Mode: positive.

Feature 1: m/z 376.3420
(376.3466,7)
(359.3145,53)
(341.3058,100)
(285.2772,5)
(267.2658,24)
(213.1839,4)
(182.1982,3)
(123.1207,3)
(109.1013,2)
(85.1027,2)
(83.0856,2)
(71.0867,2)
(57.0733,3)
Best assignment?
Ion C21H46NO4+, likely [M+NH4]+ of C21H42O4; structure open. Likely class: Glycerolipids. Estimated probability 1.00. Retention time: 3.8 min.
Peak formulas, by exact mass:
285.2772 C18H37O2+
341.3058 C21H41O3+
359.3145 C21H43O4+
376.3466 C21H46NO4+ precursor

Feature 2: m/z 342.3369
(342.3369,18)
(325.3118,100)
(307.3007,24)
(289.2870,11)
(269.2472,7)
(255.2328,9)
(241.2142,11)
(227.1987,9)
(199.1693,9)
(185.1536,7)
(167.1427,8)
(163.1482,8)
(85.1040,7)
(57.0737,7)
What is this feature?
Ion formula C21H44NO2+; adduct and structure open. Estimated probability 0.99. Retention time: 3.8 min.
Chance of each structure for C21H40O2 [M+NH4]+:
10-[(1R,2S)-2-octylcyclopropyl]decanoic acid, CCCCCCCCC1CC1CCCCCCCCCC(=O)O (0.10)
none of these (0.90)
Peak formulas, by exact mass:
163.1482 C12H19+
167.1427 C11H19O+
185.1536 C11H21O2+
199.1693 C12H23O2+
255.2328 C16H31O2+
269.2472 C17H33O2+
307.3007 C21H39O+
325.3118 C21H41O2+
342.3369 C21H44NO2+ precursor

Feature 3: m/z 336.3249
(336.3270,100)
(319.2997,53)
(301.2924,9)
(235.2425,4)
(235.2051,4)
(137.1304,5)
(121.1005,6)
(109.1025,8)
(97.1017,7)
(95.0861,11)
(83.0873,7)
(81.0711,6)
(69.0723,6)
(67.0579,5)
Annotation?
Ion formula C22H42NO+; adduct and structure open. Estimated probability 0.96. Retention time: 3.9 min.
Peak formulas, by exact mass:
81.0711 C6H9+
95.0861 C7H11+
97.1017 C7H13+
109.1025 C8H13+
121.1005 C9H13+
235.2051 C16H27O+
235.2425 C17H31+
319.2997 C22H39O+
336.3270 C22H42NO+ precursor

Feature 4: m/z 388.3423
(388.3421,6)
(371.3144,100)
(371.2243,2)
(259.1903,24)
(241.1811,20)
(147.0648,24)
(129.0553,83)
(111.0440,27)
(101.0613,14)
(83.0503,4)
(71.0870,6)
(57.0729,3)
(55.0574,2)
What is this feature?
Ion formula C22H46NO4+; adduct and structure open. Estimated probability 1.00. Retention time: 3.5 min.
Peak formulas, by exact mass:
111.0440 C6H7O2+
129.0553 C6H9O3+
147.0648 C6H11O4+
259.1903 C14H27O4+
371.3144 C22H43O4+
388.3421 C22H46NO4+ precursor

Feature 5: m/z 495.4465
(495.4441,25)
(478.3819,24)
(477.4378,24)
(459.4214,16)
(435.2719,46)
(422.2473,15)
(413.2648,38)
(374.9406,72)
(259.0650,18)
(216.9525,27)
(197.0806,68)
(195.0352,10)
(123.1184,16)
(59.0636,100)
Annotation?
Unassigned. Retention time: 3.6 min.

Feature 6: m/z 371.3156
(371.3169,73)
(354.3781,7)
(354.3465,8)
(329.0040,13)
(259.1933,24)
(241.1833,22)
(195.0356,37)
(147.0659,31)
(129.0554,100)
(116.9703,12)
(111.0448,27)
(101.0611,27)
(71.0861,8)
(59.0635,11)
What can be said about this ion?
Ion C22H43O4+, likely [M+H]+ of C22H42O4; structure open. Estimated probability 0.98. Retention time: 3.5 min.
Chance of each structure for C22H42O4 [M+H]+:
Di(2-ethylhexyl) adipate, CCCCC(CC)COC(=O)CCCCC(=O)OCC(CC)CCCC (0.30)
Dioctyl adipate, CCCCCCCCOC(=O)CCCCC(=O)OCCCCCCCC (0.05)
none of these (0.65)
Peak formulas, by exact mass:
71.0861 C5H11+
101.0611 C5H9O2+
111.0448 C6H7O2+
129.0554 C6H9O3+
147.0659 C6H11O4+
371.3169 C22H43O4+ precursor

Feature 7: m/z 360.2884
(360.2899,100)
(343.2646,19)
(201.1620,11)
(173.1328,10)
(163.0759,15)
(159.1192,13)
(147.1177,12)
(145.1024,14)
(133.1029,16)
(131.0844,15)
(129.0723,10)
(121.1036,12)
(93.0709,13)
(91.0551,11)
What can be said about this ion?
Ion formula C23H38NO2+; adduct and structure open. Estimated probability 0.97. Retention time: 3.8 min.
Peak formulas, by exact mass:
91.0551 C7H7+
93.0709 C7H9+
145.1024 C11H13+
147.1177 C11H15+
163.0759 C10H11O2+
173.1328 C13H17+
343.2646 C23H35O2+
360.2899 C23H38NO2+ precursor

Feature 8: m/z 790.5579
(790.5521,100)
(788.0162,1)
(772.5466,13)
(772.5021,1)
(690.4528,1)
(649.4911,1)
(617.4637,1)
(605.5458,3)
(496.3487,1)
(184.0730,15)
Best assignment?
No annotation. Retention time: 3.6 min.

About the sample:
Source: Mus musculus
Material: Kidney
Method: positive ion mode
Health: diabetic
Genotype: db/db diabetic
Study: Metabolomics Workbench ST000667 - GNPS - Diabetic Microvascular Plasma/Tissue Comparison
Tags: Metabolomics Workbench, ST000667, MS analysis
Accession: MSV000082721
